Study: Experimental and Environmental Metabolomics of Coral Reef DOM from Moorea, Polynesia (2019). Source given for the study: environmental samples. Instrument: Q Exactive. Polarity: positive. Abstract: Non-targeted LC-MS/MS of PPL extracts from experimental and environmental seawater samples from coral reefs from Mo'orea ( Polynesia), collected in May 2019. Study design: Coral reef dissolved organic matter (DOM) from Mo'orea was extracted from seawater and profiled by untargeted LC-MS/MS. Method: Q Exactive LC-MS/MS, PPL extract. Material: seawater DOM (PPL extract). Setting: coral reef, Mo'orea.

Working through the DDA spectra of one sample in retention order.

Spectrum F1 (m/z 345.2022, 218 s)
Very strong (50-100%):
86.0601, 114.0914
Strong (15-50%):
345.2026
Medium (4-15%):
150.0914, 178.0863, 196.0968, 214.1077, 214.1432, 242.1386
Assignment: C16H29N2O6+; most likely C16H28N2O6 as [M+H]+. No structure assigned. Class: Carboxylic acids and derivatives. (p = 1.00).
Ranked candidates for C16H28N2O6 [M+H]+: O=C(O)CCCNC(=O)CCCCCCC(=O)NCCCC(=O)O, p=15%; O=C(O)CCCCCNC(=O)CCCCC(=O)NCCCC(=O)O (in silico), p=14%; other, p=71%
Peak assignments: 86.0601 C4H8NO+; 114.0914 C6H12NO+; 150.0914 C9H12NO+; 178.0863 C10H12NO2+; 196.0968 C10H14NO3+; 214.1077 C10H16NO4+; 214.1432 C11H20NO3+; 242.1386 C12H20NO4+; 345.2026 C16H29N2O6+ (precursor)

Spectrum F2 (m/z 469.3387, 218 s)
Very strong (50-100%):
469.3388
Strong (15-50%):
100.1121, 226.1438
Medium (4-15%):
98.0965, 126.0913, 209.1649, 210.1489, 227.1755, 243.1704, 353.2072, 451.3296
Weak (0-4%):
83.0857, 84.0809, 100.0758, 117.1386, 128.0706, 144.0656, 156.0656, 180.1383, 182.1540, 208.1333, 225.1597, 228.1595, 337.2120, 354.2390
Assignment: C24H45N4O5+; most likely C24H44N4O5 as [M+H]+. No structure assigned. (p = 0.95).
Peak assignments: 83.0857 C6H11+; 84.0809 C5H10N+; 98.0965 C6H12N+; 100.0758 C5H10NO+; 100.1121 C6H14N+; 117.1386 C6H17N2+; 126.0913 C7H12NO+; 144.0656 C6H10NO3+; 156.0656 C7H10NO3+; 180.1383 C11H18NO+; 182.1540 C11H20NO+; 208.1333 C12H18NO2+; 209.1649 C12H21N2O+; 210.1489 C12H20NO2+; 225.1597 C12H21N2O2+; 226.1438 C12H20NO3+; 227.1755 C12H23N2O2+; 228.1595 C12H22NO3+; 243.1704 C12H23N2O3+; 337.2120 C18H29N2O4+; 353.2072 C18H29N2O5+; 354.2390 C18H32N3O4+; 451.3296 C24H43N4O4+ (loss of H2O); 469.3388 C24H45N4O5+ (precursor)

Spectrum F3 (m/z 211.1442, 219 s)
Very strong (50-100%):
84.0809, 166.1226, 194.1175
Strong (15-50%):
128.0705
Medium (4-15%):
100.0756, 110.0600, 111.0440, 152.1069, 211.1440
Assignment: C11H19N2O2+; most likely C11H18N2O2 as [M+H]+. No structure assigned. (p = 0.74).
Peak assignments: 84.0809 C5H10N+; 100.0756 C5H10NO+; 110.0600 C6H8NO+; 111.0440 C6H7O2+; 152.1069 C9H14NO+ (loss of C2H5NO); 166.1226 C10H16NO+ (loss of CH3NO); 194.1175 C11H16NO2+ (loss of NH3); 211.1440 C11H19N2O2+ (precursor)

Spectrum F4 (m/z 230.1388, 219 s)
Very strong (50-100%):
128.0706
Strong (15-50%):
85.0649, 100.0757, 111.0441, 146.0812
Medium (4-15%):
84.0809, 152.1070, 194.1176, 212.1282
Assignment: C11H20NO4+; most likely C11H19NO4 as [M+H]+. No structure assigned. (p = 0.78).
Peak assignments: 84.0809 C5H10N+; 85.0649 C5H9O+; 100.0757 C5H10NO+; 111.0441 C6H7O2+; 146.0812 C6H12NO3+ (loss of C5H8O); 152.1070 C9H14NO+ (loss of C2H6O3); 194.1176 C11H16NO2+ (loss of 2 H2O); 212.1282 C11H18NO3+ (loss of H2O)

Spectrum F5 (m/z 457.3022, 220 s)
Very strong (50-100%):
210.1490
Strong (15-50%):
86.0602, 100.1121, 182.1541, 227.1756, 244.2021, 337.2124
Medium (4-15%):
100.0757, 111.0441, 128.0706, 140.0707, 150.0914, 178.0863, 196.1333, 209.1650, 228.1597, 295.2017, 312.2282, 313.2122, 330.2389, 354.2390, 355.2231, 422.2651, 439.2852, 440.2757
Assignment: C22H41N4O6+; most likely C22H40N4O6 as [M+H]+. No structure assigned. Class: Carboxylic acids and derivatives. (p = 0.98).
Ranked candidates for C22H40N4O6 [M+H]+: NC(=O)CCCCC(=O)NCCCCCCNC(=O)CCCCC(=O)NCCCC(=O)O (in silico), p=16%; other, p=84%
Peak assignments: 86.0602 C4H8NO+; 100.0757 C5H10NO+; 100.1121 C6H14N+; 111.0441 C6H7O2+; 140.0707 C7H10NO2+; 150.0914 C9H12NO+; 178.0863 C10H12NO2+; 182.1541 C11H20NO+; 196.1333 C11H18NO2+; 209.1650 C12H21N2O+; 210.1490 C12H20NO2+; 227.1756 C12H23N2O2+; 228.1597 C12H22NO3+; 244.2021 C12H26N3O2+; 295.2017 C16H27N2O3+; 312.2282 C16H30N3O3+; 313.2122 C16H29N2O4+; 330.2389 C16H32N3O4+; 337.2124 C18H29N2O4+; 354.2390 C18H32N3O4+; 355.2231 C18H31N2O5+; 422.2651 C22H36N3O5+ (loss of H2O + NH3); 440.2757 C22H38N3O6+ (loss of NH3)

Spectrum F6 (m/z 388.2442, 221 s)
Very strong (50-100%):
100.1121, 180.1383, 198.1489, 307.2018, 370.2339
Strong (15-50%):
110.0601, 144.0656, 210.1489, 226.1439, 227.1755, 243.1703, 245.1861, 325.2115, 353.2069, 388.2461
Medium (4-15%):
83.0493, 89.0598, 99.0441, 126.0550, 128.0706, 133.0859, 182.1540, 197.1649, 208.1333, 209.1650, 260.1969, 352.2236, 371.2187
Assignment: Ion formula C18H34N3O6+; adduct and structure open. (p = 0.95).
Peak assignments: 83.0493 C5H7O+; 89.0598 C4H9O2+; 99.0441 C5H7O2+; 100.1121 C6H14N+; 110.0601 C6H8NO+; 126.0550 C6H8NO2+; 133.0859 C6H13O3+; 144.0656 C6H10NO3+; 180.1383 C11H18NO+; 182.1540 C11H20NO+; 197.1649 C11H21N2O+; 198.1489 C11H20NO2+; 208.1333 C12H18NO2+; 209.1650 C12H21N2O+; 210.1489 C12H20NO2+; 226.1439 C12H20NO3+; 227.1755 C12H23N2O2+; 243.1703 C12H23N2O3+; 245.1861 C12H25N2O3+; 260.1969 C12H26N3O3+; 307.2018 C17H27N2O3+ (loss of CH7NO3); 325.2115 C17H29N2O4+ (loss of CH5NO2); 352.2236 C18H30N3O4+ (loss of 2 H2O); 353.2069 C18H29N2O5+ (loss of H2O + NH3); 370.2339 C18H32N3O5+ (loss of H2O); 371.2187 C18H31N2O6+ (loss of NH3); 388.2461 C18H34N3O6+ (precursor)

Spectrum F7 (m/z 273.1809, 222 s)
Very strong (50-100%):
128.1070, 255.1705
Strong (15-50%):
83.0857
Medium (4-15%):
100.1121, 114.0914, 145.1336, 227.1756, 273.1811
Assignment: C13H25N2O4+; most likely C13H24N2O4 as [M+H]+. No structure assigned. (p = 0.91).
Peak assignments: 83.0857 C6H11+; 100.1121 C6H14N+; 114.0914 C6H12NO+; 128.1070 C7H14NO+; 145.1336 C7H17N2O+; 227.1756 C12H23N2O2+ (loss of CH2O2); 255.1705 C13H23N2O3+ (loss of H2O); 273.1811 C13H25N2O4+ (precursor)

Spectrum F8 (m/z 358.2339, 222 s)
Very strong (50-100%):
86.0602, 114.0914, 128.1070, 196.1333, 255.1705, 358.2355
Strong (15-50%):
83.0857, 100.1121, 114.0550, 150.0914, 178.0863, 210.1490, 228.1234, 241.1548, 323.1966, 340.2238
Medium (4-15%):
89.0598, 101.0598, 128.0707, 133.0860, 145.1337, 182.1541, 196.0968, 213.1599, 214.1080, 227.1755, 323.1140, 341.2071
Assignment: Ion formula C17H32N3O5+; adduct and structure open. (p = 0.96).
Peak assignments: 83.0857 C6H11+; 86.0602 C4H8NO+; 100.1121 C6H14N+; 101.0598 C5H9O2+; 114.0550 C5H8NO2+; 114.0914 C6H12NO+; 128.1070 C7H14NO+; 145.1337 C7H17N2O+; 150.0914 C9H12NO+; 178.0863 C10H12NO2+; 182.1541 C11H20NO+; 196.0968 C10H14NO3+; 196.1333 C11H18NO2+; 210.1490 C12H20NO2+; 213.1599 C11H21N2O2+; 214.1080 C10H16NO4+; 227.1755 C12H23N2O2+; 228.1234 C11H18NO4+; 241.1548 C12H21N2O3+; 255.1705 C13H23N2O3+; 323.1966 C17H27N2O4+ (loss of H2O + NH3); 340.2238 C17H30N3O4+ (loss of H2O); 341.2071 C17H29N2O5+ (loss of NH3); 358.2355 C17H32N3O5+ (precursor)

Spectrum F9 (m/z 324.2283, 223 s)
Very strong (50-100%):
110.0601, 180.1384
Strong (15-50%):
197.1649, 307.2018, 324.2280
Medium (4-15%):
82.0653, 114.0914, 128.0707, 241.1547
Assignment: Ion formula C17H30N3O3+; adduct and structure open. (p = 0.97).
Peak assignments: 82.0653 C5H8N+; 110.0601 C6H8NO+; 114.0914 C6H12NO+; 180.1384 C11H18NO+; 197.1649 C11H21N2O+; 241.1547 C12H21N2O3+ (loss of C5H9N); 307.2018 C17H27N2O3+ (loss of NH3); 324.2280 C17H30N3O3+ (precursor)

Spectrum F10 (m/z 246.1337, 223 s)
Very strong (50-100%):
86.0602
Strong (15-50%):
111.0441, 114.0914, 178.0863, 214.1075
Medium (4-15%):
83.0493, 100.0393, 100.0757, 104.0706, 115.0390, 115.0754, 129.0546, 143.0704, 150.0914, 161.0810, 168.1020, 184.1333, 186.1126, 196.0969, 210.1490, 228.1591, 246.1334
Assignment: C11H20NO5+; most likely C11H19NO5 as [M+H]+. No structure assigned. Class: Carboxylic acids and derivatives. (p = 0.98).
Ranked candidates for C11H19NO5 [M+H]+: O=C(O)CCCCCC(=O)NCCCC(=O)O (in silico), p=20%; other, p=80%
Peak assignments: 83.0493 C5H7O+; 86.0602 C4H8NO+; 100.0393 C4H6NO2+; 100.0757 C5H10NO+; 104.0706 C4H10NO2+; 111.0441 C6H7O2+; 114.0914 C6H12NO+; 115.0390 C5H7O3+; 115.0754 C6H11O2+; 129.0546 C6H9O3+; 143.0704 C7H11O3+; 150.0914 C9H12NO+ (loss of C2H8O4); 161.0810 C7H13O4+ (loss of C4H7NO); 168.1020 C9H14NO2+ (loss of C2H6O3); 178.0863 C10H12NO2+ (loss of CH8O3); 184.1333 C10H18NO2+ (loss of CH2O3); 186.1126 C9H16NO3+ (loss of C2H4O2); 196.0969 C10H14NO3+ (loss of CH6O2); 214.1075 C10H16NO4+ (loss of CH4O); 246.1334 C11H20NO5+ (precursor)

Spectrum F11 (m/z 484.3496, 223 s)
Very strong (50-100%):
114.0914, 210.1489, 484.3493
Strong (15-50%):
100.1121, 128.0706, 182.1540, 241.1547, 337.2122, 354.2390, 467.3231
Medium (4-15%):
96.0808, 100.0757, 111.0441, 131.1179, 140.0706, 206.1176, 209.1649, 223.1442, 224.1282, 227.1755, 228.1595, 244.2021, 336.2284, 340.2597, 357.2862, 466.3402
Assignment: C24H46N5O5+; most likely C24H45N5O5 as [M+H]+. No structure assigned. (p = 0.98).
Peak assignments: 96.0808 C6H10N+; 100.0757 C5H10NO+; 100.1121 C6H14N+; 111.0441 C6H7O2+; 114.0914 C6H12NO+; 131.1179 C6H15N2O+; 140.0706 C7H10NO2+; 182.1540 C11H20NO+; 206.1176 C12H16NO2+; 209.1649 C12H21N2O+; 210.1489 C12H20NO2+; 223.1442 C12H19N2O2+; 224.1282 C12H18NO3+; 227.1755 C12H23N2O2+; 228.1595 C12H22NO3+; 241.1547 C12H21N2O3+; 244.2021 C12H26N3O2+; 336.2284 C18H30N3O3+; 337.2122 C18H29N2O4+; 340.2597 C18H34N3O3+; 354.2390 C18H32N3O4+; 357.2862 C18H37N4O3+; 466.3402 C24H44N5O4+ (loss of H2O); 467.3231 C24H43N4O5+ (loss of NH3); 484.3493 C24H46N5O5+ (precursor)

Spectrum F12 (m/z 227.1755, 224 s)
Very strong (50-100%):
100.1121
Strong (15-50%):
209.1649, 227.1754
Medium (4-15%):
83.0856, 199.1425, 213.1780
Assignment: Ion formula C12H23N2O2+; adduct and structure open. (p = 0.99).
Peak assignments: 83.0856 C6H11+; 100.1121 C6H14N+; 209.1649 C12H21N2O+ (loss of H2O); 227.1754 C12H23N2O2+ (precursor)

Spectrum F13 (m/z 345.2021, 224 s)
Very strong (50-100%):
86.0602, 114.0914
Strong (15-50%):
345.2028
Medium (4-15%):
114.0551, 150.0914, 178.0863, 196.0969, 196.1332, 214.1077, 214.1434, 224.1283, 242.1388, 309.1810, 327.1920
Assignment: C16H29N2O6+; most likely C16H28N2O6 as [M+H]+. No structure assigned. (p = 0.98).
Ranked candidates for C16H28N2O6 [M+H]+: O=C(O)CCCNC(=O)CCCCCCC(=O)NCCCC(=O)O, p=15%; O=C(O)CCCCCNC(=O)CCCCC(=O)NCCCC(=O)O (in silico), p=14%; other, p=71%
Peak assignments: 86.0602 C4H8NO+; 114.0551 C5H8NO2+; 114.0914 C6H12NO+; 150.0914 C9H12NO+; 178.0863 C10H12NO2+; 196.0969 C10H14NO3+; 196.1332 C11H18NO2+; 214.1077 C10H16NO4+; 214.1434 C11H20NO3+; 224.1283 C12H18NO3+; 242.1388 C12H20NO4+; 309.1810 C16H25N2O4+ (loss of 2 H2O); 327.1920 C16H27N2O5+ (loss of H2O); 345.2028 C16H29N2O6+ (precursor)

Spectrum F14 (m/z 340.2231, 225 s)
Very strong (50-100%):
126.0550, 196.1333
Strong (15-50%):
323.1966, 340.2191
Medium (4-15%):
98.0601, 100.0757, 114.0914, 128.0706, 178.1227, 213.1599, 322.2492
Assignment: Ion formula C17H30N3O4+; adduct and structure open. (p = 0.91).
Peak assignments: 98.0601 C5H8NO+; 100.0757 C5H10NO+; 114.0914 C6H12NO+; 126.0550 C6H8NO2+; 178.1227 C11H16NO+; 196.1333 C11H18NO2+; 213.1599 C11H21N2O2+; 323.1966 C17H27N2O4+ (loss of NH3)

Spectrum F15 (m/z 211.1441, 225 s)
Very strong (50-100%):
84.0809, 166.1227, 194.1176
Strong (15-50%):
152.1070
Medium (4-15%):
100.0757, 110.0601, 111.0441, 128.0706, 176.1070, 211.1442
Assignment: Ion formula C11H19N2O2+; adduct and structure open. (p = 1.00).
Peak assignments: 84.0809 C5H10N+; 100.0757 C5H10NO+; 110.0601 C6H8NO+; 111.0441 C6H7O2+; 152.1070 C9H14NO+ (loss of C2H5NO); 166.1227 C10H16NO+ (loss of CH3NO); 176.1070 C11H14NO+ (loss of H2O + NH3); 194.1176 C11H16NO2+ (loss of NH3); 211.1442 C11H19N2O2+ (precursor)

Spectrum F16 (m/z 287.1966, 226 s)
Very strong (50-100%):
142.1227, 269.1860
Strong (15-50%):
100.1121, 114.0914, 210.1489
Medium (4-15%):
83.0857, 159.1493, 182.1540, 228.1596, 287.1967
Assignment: C14H27N2O4+; most likely C14H26N2O4 as [M+H]+. No structure assigned. (p = 0.95).
Ranked candidates for C14H26N2O4 [M+H]+: CC(=O)NCCCCCCNC(=O)CCCCC(=O)O (in silico), p=23%; other, p=77%
Peak assignments: 83.0857 C6H11+; 100.1121 C6H14N+; 114.0914 C6H12NO+; 142.1227 C8H16NO+; 159.1493 C8H19N2O+; 182.1540 C11H20NO+; 210.1489 C12H20NO2+ (loss of C2H7NO2); 228.1596 C12H22NO3+ (loss of C2H5NO); 269.1860 C14H25N2O3+ (loss of H2O); 287.1967 C14H27N2O4+ (precursor)

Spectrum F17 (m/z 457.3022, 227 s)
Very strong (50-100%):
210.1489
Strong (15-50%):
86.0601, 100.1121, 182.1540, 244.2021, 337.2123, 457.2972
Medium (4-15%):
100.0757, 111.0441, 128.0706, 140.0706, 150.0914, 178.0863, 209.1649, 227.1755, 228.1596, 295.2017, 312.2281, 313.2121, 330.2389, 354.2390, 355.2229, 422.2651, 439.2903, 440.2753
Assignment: C22H41N4O6+; most likely C22H40N4O6 as [M+H]+. No structure assigned. (p = 0.98).
Ranked candidates for C22H40N4O6 [M+H]+: NC(=O)CCCCC(=O)NCCCCCCNC(=O)CCCCC(=O)NCCCC(=O)O (in silico), p=16%; other, p=84%
Peak assignments: 86.0601 C4H8NO+; 100.0757 C5H10NO+; 100.1121 C6H14N+; 111.0441 C6H7O2+; 140.0706 C7H10NO2+; 150.0914 C9H12NO+; 178.0863 C10H12NO2+; 182.1540 C11H20NO+; 209.1649 C12H21N2O+; 210.1489 C12H20NO2+; 227.1755 C12H23N2O2+; 228.1596 C12H22NO3+; 244.2021 C12H26N3O2+; 295.2017 C16H27N2O3+; 312.2281 C16H30N3O3+; 313.2121 C16H29N2O4+; 330.2389 C16H32N3O4+; 337.2123 C18H29N2O4+; 354.2390 C18H32N3O4+; 355.2229 C18H31N2O5+; 422.2651 C22H36N3O5+ (loss of H2O + NH3); 439.2903 C22H39N4O5+ (loss of H2O); 440.2753 C22H38N3O6+ (loss of NH3); 457.2972 C22H41N4O6+ (precursor)

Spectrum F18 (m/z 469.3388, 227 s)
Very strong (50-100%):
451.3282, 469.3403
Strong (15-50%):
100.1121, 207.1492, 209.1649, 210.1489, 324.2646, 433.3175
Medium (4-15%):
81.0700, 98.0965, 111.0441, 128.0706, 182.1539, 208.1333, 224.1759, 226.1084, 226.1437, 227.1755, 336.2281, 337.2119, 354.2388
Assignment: C24H45N4O5+; most likely C24H44N4O5 as [M+H]+. No structure assigned. Class: Lactams. (p = 0.94).
Peak assignments: 81.0700 C6H9+; 98.0965 C6H12N+; 100.1121 C6H14N+; 111.0441 C6H7O2+; 182.1539 C11H20NO+; 207.1492 C12H19N2O+; 208.1333 C12H18NO2+; 209.1649 C12H21N2O+; 210.1489 C12H20NO2+; 224.1759 C12H22N3O+; 226.1084 C11H16NO4+; 226.1437 C12H20NO3+; 227.1755 C12H23N2O2+; 324.2646 C18H34N3O2+; 336.2281 C18H30N3O3+; 337.2119 C18H29N2O4+; 354.2388 C18H32N3O4+; 433.3175 C24H41N4O3+ (loss of 2 H2O); 451.3282 C24H43N4O4+ (loss of H2O); 469.3403 C24H45N4O5+ (precursor)

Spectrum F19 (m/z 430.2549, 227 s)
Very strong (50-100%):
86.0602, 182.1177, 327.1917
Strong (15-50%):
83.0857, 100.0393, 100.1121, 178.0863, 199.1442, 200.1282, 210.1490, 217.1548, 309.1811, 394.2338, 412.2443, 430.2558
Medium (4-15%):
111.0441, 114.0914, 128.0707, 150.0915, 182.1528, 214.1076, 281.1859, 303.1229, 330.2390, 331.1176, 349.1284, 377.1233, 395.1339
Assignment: C20H36N3O7+; most likely C20H35N3O7 as [M+H]+. No structure assigned. (p = 0.99).
Ranked candidates for C20H35N3O7 [M+H]+: O=C(O)CCCNC(=O)CCCCC(=O)NCCCCCCNC(=O)CCC(=O)O (in silico), p=17%; other, p=83%
Peak assignments: 83.0857 C6H11+; 86.0602 C4H8NO+; 100.0393 C4H6NO2+; 100.1121 C6H14N+; 111.0441 C6H7O2+; 114.0914 C6H12NO+; 150.0915 C9H12NO+; 178.0863 C10H12NO2+; 182.1177 C10H16NO2+; 199.1442 C10H19N2O2+; 200.1282 C10H18NO3+; 210.1490 C12H20NO2+; 214.1076 C10H16NO4+; 217.1548 C10H21N2O3+; 281.1859 C15H25N2O3+; 309.1811 C16H25N2O4+; 327.1917 C16H27N2O5+; 330.2390 C16H32N3O4+; 394.2338 C20H32N3O5+ (loss of 2 H2O); 412.2443 C20H34N3O6+ (loss of H2O); 430.2558 C20H36N3O7+ (precursor)

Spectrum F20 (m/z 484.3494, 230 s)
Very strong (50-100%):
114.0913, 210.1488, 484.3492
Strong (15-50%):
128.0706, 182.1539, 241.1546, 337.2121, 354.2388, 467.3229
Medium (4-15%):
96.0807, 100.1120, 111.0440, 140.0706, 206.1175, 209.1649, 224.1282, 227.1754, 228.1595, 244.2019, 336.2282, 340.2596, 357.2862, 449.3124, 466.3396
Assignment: C24H46N5O5+; most likely C24H45N5O5 as [M+H]+. No structure assigned. (p = 0.98).
Peak assignments: 96.0807 C6H10N+; 100.1120 C6H14N+; 111.0440 C6H7O2+; 114.0913 C6H12NO+; 140.0706 C7H10NO2+; 182.1539 C11H20NO+; 206.1175 C12H16NO2+; 209.1649 C12H21N2O+; 210.1488 C12H20NO2+; 224.1282 C12H18NO3+; 227.1754 C12H23N2O2+; 228.1595 C12H22NO3+; 241.1546 C12H21N2O3+; 244.2019 C12H26N3O2+; 336.2282 C18H30N3O3+; 337.2121 C18H29N2O4+; 340.2596 C18H34N3O3+; 354.2388 C18H32N3O4+; 357.2862 C18H37N4O3+; 449.3124 C24H41N4O4+ (loss of H2O + NH3); 466.3396 C24H44N5O4+ (loss of H2O); 467.3229 C24H43N4O5+ (loss of NH3); 484.3492 C24H46N5O5+ (precursor)
